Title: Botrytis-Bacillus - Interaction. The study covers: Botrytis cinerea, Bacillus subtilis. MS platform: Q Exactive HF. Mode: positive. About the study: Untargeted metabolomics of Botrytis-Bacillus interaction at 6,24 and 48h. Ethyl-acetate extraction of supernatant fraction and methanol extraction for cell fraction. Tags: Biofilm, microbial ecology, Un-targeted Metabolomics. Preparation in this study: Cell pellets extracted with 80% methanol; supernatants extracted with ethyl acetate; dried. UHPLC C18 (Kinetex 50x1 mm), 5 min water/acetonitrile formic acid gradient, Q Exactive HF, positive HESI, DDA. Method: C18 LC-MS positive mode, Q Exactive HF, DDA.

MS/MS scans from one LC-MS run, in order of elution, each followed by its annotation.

{"spectrum": 1, "pepmass": 515.2354, "precursorCharge": "1+", "rtS": 488, "peakList": [[124.937, 655], [198.974, 9999, "C4H9O3P2S+"], [216.985, 606, "C4H11O4P2S+"], [303.323, 714], [423.189, 6386, "C19H37O4P2S+ loss of C3H8O3"], [515.235, 1808, "precursor"]]}
ID: The ion is best explained as C22H45O7P2S+.

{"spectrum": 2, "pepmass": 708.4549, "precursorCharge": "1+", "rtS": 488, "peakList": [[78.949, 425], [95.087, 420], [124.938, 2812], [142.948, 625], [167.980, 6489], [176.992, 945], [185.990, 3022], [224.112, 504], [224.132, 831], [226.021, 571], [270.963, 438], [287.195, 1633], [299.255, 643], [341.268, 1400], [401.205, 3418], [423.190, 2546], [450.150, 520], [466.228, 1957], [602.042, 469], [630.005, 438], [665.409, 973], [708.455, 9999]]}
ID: No annotation.

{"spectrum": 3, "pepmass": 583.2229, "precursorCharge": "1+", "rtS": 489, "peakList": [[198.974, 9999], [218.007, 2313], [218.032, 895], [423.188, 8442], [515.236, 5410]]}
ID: No confident match or formula.

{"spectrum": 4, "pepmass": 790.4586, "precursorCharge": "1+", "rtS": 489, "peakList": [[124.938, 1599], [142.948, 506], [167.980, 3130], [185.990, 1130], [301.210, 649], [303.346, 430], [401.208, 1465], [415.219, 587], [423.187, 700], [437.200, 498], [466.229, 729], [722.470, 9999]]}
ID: Unknown.

{"spectrum": 5, "pepmass": 692.5219, "precursorCharge": "1+", "rtS": 491, "peakList": [[55.055, 788, "C4H7+"], [57.071, 4240, "C4H9+"], [67.055, 1494, "C5H7+"], [69.071, 2243, "C5H9+"], [71.086, 3410, "C5H11+"], [81.070, 3523, "C6H9+"], [83.086, 2519, "C6H11+"], [85.102, 2116, "C6H13+"], [95.086, 3960, "C7H11+"], [97.102, 1760, "C7H13+"], [109.102, 2654, "C8H13+"], [111.117, 778, "C8H15+"], [123.117, 1549, "C9H15+"], [137.133, 710, "C10H17+"], [218.216, 707], [268.263, 898], [299.258, 467, "C18H35O3+"], [551.503, 9999, "C35H67O4+ loss of C2H8NO4P"]]}
ID: PE 32:0, C37H74NO8P, [M+H]+; phosphatidylethanolamine by its class-specific fragments.

{"spectrum": 6, "pepmass": 199.1805, "precursorCharge": "1+", "rtS": 495, "peakList": [[72.045, 470, "C3H6NO+ loss of C8H17N"], [74.097, 9999, "C4H12N+ loss of C7H11NO"], [83.086, 774, "C6H11+ loss of C5H12N2O"], [100.076, 3105, "C5H10NO+ loss of C6H13N"], [199.180, 2593, "precursor"]]}
ID: Likely formula C11H22N2O ([M+H]+, ion C11H23N2O+). Class: Organic carbonic acids and derivatives. (p = 0.96).
Structure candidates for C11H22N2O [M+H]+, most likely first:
- 3-cyclohexyl-1,1-diethylurea, CCN(CC)C(=O)NC1CCCCC1 0.20
- none of these 0.80

{"spectrum": 7, "pepmass": 664.4908, "precursorCharge": "1+", "rtS": 495, "peakList": [[55.055, 1047, "C4H7+"], [57.071, 5239, "C4H9+"], [67.055, 1693, "C5H7+"], [69.070, 2839, "C5H9+"], [71.086, 4091, "C5H11+"], [81.071, 3894, "C6H9+"], [83.086, 2319, "C6H11+"], [85.066, 508, "C5H9O+"], [85.101, 2641, "C6H13+"], [95.086, 5561, "C7H11+"], [97.101, 1682, "C7H13+"], [109.101, 2184, "C8H13+"], [111.117, 1297, "C8H15+"], [123.117, 2123, "C9H15+"], [125.133, 838, "C9H17+"], [220.138, 2578], [268.263, 1432], [287.824, 509], [299.257, 637], [479.542, 576], [523.472, 9999, "C33H63O4+ loss of C2H8NO4P"]]}
ID: PE 30:0, C35H70NO8P, [M+H]+; phosphatidylethanolamine by its class-specific fragments. Only the total of carbons and double bonds is known.

{"spectrum": 8, "pepmass": 493.2535, "precursorCharge": "1+", "rtS": 496, "peakList": [[57.071, 1367, "C4H9+"], [69.070, 597, "C5H9+"], [71.086, 1116, "C5H11+"], [81.070, 680, "C6H9+"], [83.086, 425, "C6H11+"], [85.101, 401, "C6H13+"], [95.086, 1070, "C7H11+"], [97.101, 511, "C7H13+"], [109.101, 406, "C8H13+"], [176.992, 2842, "C3H7NaO5P+"], [195.003, 9999, "C3H9NaO6P+"], [195.023, 492], [224.129, 482], [269.040, 402, "C6H15NaO8P+"], [299.258, 5497, "C18H35O3+ loss of C3H8NaO6P"], [401.204, 975], [493.252, 2427, "precursor"]]}
ID: [M+Na]+ of LPG 15:0, C21H43O9P. (p = 0.91)

{"spectrum": 9, "pepmass": 678.5067, "precursorCharge": "1+", "rtS": 497, "peakList": [[55.055, 449, "C4H7+"], [57.071, 5165, "C4H9+"], [61.040, 412], [67.055, 1218, "C5H7+"], [69.070, 2337, "C5H9+"], [71.086, 4318, "C5H11+"], [81.071, 3501, "C6H9+"], [83.086, 2671, "C6H11+"], [85.102, 2201, "C6H13+"], [87.962, 495], [95.086, 4597, "C7H11+"], [97.102, 2541, "C7H13+"], [109.102, 2153, "C8H13+"], [111.117, 1175, "C8H15+"], [123.117, 1393, "C9H15+"], [137.133, 953, "C10H17+"], [151.148, 634, "C11H19+"], [224.124, 1019], [224.145, 593], [239.237, 682, "C16H31O+"], [268.263, 1056, "C17H34NO+"], [537.487, 9999, "C34H65O4+ loss of C2H8NO4P"]]}
ID: Lipid: PE 31:0 (C36H72NO8P, [M+H]+).

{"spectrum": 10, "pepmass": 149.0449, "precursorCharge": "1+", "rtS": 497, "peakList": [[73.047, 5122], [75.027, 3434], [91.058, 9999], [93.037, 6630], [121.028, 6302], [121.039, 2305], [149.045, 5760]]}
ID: No confident match or formula.

{"spectrum": 11, "pepmass": 171.1491, "precursorCharge": "1+", "rtS": 497, "peakList": [[55.055, 769, "C4H7+ loss of C5H12N2O"], [72.045, 9062, "C3H6NO+ loss of C6H13N"], [83.086, 2519, "C6H11+ loss of C3H8N2O"], [89.071, 9999, "C3H9N2O+ loss of C6H10"], [147.944, 530], [148.977, 402], [171.149, 8110, "precursor"]]}
ID: Likely formula C9H18N2O ([M+H]+, ion C9H19N2O+). (p = 0.90).
Structure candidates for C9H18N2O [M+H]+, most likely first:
- 3-Cyclohexyl-1,1-dimethylurea, CN(C)C(=O)NC1CCCCC1 0.28
- none of these 0.72

{"spectrum": 12, "pepmass": 199.1805, "precursorCharge": "1+", "rtS": 500, "peakList": [[72.045, 536, "C3H6NO+ loss of C8H17N"], [74.097, 9999, "C4H12N+ loss of C7H11NO"], [83.086, 601, "C6H11+ loss of C5H12N2O"], [100.076, 3254, "C5H10NO+ loss of C6H13N"], [199.180, 2395, "precursor"]]}
ID: Likely formula C11H22N2O ([M+H]+, ion C11H23N2O+). Class: Organic carbonic acids and derivatives. (p = 0.96).
Structure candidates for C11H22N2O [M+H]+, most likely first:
- 3-cyclohexyl-1,1-diethylurea, CCN(CC)C(=O)NC1CCCCC1 0.20
- none of these 0.80

{"spectrum": 13, "pepmass": 692.5226, "precursorCharge": "1+", "rtS": 501, "peakList": [[55.055, 1031, "C4H7+"], [57.071, 4074, "C4H9+"], [67.055, 985, "C5H7+"], [69.070, 2881, "C5H9+"], [71.086, 3383, "C5H11+"], [74.949, 518], [81.070, 3379, "C6H9+"], [83.086, 2464, "C6H11+"], [85.102, 1902, "C6H13+"], [95.086, 4799, "C7H11+"], [97.102, 1666, "C7H13+"], [109.102, 2671, "C8H13+"], [111.117, 1346, "C8H15+"], [123.117, 1830, "C9H15+"], [130.136, 549], [137.132, 984, "C10H17+"], [224.015, 1257], [224.038, 695], [268.264, 962, "C17H34NO+"], [304.871, 734], [551.503, 9999, "C35H67O4+ loss of C2H8NO4P"]]}
ID: Lipid: PE 32:0 (C37H74NO8P, [M+H]+).

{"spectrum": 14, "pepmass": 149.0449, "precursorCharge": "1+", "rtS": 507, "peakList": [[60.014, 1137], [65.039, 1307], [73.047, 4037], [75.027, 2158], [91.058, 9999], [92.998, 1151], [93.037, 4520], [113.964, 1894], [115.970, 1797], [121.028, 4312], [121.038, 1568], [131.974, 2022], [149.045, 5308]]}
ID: Unknown.

{"spectrum": 15, "pepmass": 199.1805, "precursorCharge": "1+", "rtS": 510, "peakList": [[72.045, 599, "C3H6NO+ loss of C8H17N"], [74.097, 9999, "C4H12N+ loss of C7H11NO"], [83.086, 622, "C6H11+ loss of C5H12N2O"], [84.960, 566], [100.076, 3232, "C5H10NO+ loss of C6H13N"], [128.951, 484], [199.180, 2344, "precursor"]]}
ID: Likely formula C11H22N2O ([M+H]+, ion C11H23N2O+). Class: Organic carbonic acids and derivatives. (p = 0.94).
Structure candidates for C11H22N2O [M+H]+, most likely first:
- 3-cyclohexyl-1,1-diethylurea, CCN(CC)C(=O)NC1CCCCC1 0.20
- none of these 0.80

{"spectrum": 16, "pepmass": 145.0496, "precursorCharge": "1+", "rtS": 511, "peakList": [[53.039, 965, "C4H5+ loss of C2H4O4"], [55.019, 802, "C3H3O+ loss of C3H6O3"], [55.935, 2276], [57.034, 659, "C3H5O+ loss of C3H4O3"], [62.930, 2130], [71.050, 4389, "C4H7O+ loss of C2H2O3"], [81.034, 1120, "C5H5O+ loss of CH2O2 + H2O"], [88.049, 464], [90.948, 989], [99.044, 9999, "C5H7O2+ loss of CH2O2"], [100.113, 768], [101.024, 423, "C4H5O3+ loss of C2H4O"], [121.966, 8520], [122.019, 4177], [127.039, 2063, "C6H7O3+ loss of H2O"], [145.049, 757, "precursor"]]}
ID: Composition C6H9O4+; not identified further. May be an in-source fragment. (p = 0.99)

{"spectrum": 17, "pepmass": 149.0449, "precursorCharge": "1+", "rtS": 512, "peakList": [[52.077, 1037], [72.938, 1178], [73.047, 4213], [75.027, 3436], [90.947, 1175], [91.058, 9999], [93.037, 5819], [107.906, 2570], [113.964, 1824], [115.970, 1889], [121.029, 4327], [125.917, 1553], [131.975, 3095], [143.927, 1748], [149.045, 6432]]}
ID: Unassigned.

{"spectrum": 18, "pepmass": 145.0495, "precursorCharge": "1+", "rtS": 517, "peakList": [[53.039, 521, "C4H5+ loss of C2H4O4"], [55.018, 808, "C3H3O+ loss of C3H6O3"], [55.935, 1633], [62.930, 893], [71.050, 3281, "C4H7O+ loss of C2H2O3"], [72.938, 481], [81.034, 1260, "C5H5O+ loss of CH2O2 + H2O"], [90.948, 644], [99.044, 9999, "C5H7O2+ loss of CH2O2"], [100.112, 637], [121.967, 3313], [122.019, 2866], [127.039, 1739, "C6H7O3+ loss of H2O"], [145.049, 1097, "precursor"]]}
ID: Composition C6H9O4+; not identified further. May be an in-source fragment. (p = 1.00)

{"spectrum": 19, "pepmass": 199.1805, "precursorCharge": "1+", "rtS": 519, "peakList": [[72.045, 636, "C3H6NO+ loss of C8H17N"], [74.097, 9999, "C4H12N+ loss of C7H11NO"], [83.086, 572, "C6H11+ loss of C5H12N2O"], [100.076, 3217, "C5H10NO+ loss of C6H13N"], [194.943, 498], [199.180, 2934, "precursor"]]}
ID: Likely formula C11H22N2O ([M+H]+, ion C11H23N2O+). Class: Organic carbonic acids and derivatives. (p = 0.95).
Structure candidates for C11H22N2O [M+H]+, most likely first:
- 3-cyclohexyl-1,1-diethylurea, CCN(CC)C(=O)NC1CCCCC1 0.20
- none of these 0.80

{"spectrum": 20, "pepmass": 145.0496, "precursorCharge": "1+", "rtS": 522, "peakList": [[53.039, 566, "C4H5+ loss of C2H4O4"], [55.019, 511, "C3H3O+ loss of C3H6O3"], [55.935, 1478], [57.034, 451, "C3H5O+ loss of C3H4O3"], [62.930, 430], [71.050, 3742, "C4H7O+ loss of C2H2O3"], [81.034, 1019, "C5H5O+ loss of CH2O2 + H2O"], [90.948, 653], [99.044, 9999, "C5H7O2+ loss of CH2O2"], [100.112, 517], [121.967, 1684], [122.020, 2250], [127.039, 1638, "C6H7O3+ loss of H2O"], [145.049, 998, "precursor"]]}
ID: Composition C6H9O4+; not identified further. May be an in-source fragment. (p = 1.00)

{"spectrum": 21, "pepmass": 127.0391, "precursorCharge": "1+", "rtS": 526, "peakList": [[53.039, 545, "C4H5+ loss of C2H2O3"], [53.940, 347], [55.019, 1116, "C3H3O+ loss of C3H4O2"], [55.935, 225], [67.936, 711], [71.050, 1241, "C4H7O+ loss of C2O2"], [80.946, 250], [81.034, 685, "C5H5O+ loss of CH2O2"], [84.960, 241], [99.044, 923, "C5H7O2+ loss of CO"], [109.029, 742, "C6H5O2+ loss of H2O"], [116.966, 713], [127.039, 9999, "precursor"]]}
ID: Composition C6H7O3+; not identified further. (p = 1.00)

{"spectrum": 22, "pepmass": 145.0495, "precursorCharge": "1+", "rtS": 527, "peakList": [[53.039, 713, "C4H5+ loss of C2H4O4"], [55.019, 427, "C3H3O+ loss of C3H6O3"], [55.935, 980], [71.050, 3947, "C4H7O+ loss of C2H2O3"], [81.034, 1163, "C5H5O+ loss of CH2O2 + H2O"], [85.029, 539, "C4H5O2+ loss of C2H4O2"], [99.044, 9999, "C5H7O2+ loss of CH2O2"], [100.112, 839], [121.966, 1327], [122.020, 1883], [127.039, 1886, "C6H7O3+ loss of H2O"], [145.049, 1130, "precursor"]]}
ID: Composition C6H9O4+; not identified further. May be an in-source fragment. (p = 1.00)

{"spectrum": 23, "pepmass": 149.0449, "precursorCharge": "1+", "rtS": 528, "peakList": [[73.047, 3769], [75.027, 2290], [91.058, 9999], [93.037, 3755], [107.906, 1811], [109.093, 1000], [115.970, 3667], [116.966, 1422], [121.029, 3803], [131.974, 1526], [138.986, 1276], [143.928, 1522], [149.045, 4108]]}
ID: Unknown.

{"spectrum": 24, "pepmass": 199.1805, "precursorCharge": "1+", "rtS": 530, "peakList": [[72.045, 713, "C3H6NO+ loss of C8H17N"], [74.097, 9999, "C4H12N+ loss of C7H11NO"], [83.086, 679, "C6H11+ loss of C5H12N2O"], [100.076, 3300, "C5H10NO+ loss of C6H13N"], [194.943, 890], [199.180, 2541, "precursor"]]}
ID: Likely formula C11H22N2O ([M+H]+, ion C11H23N2O+). Class: Organic carbonic acids and derivatives. (p = 0.96).
Structure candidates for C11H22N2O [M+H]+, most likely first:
- 3-cyclohexyl-1,1-diethylurea, CCN(CC)C(=O)NC1CCCCC1 0.20
- none of these 0.80

{"spectrum": 25, "pepmass": 145.0496, "precursorCharge": "1+", "rtS": 532, "peakList": [[53.039, 981, "C4H5+ loss of C2H4O4"], [55.935, 1028], [57.034, 537, "C3H5O+ loss of C3H4O3"], [71.050, 3877, "C4H7O+ loss of C2H2O3"], [81.034, 809, "C5H5O+ loss of CH2O2 + H2O"], [85.029, 588, "C4H5O2+ loss of C2H4O2"], [99.044, 9999, "C5H7O2+ loss of CH2O2"], [100.112, 1256], [121.966, 493], [122.020, 1136], [127.039, 2035, "C6H7O3+ loss of H2O"], [145.050, 804, "precursor"]]}
ID: Composition C6H9O4+; not identified further. May be an in-source fragment. (p = 1.00)
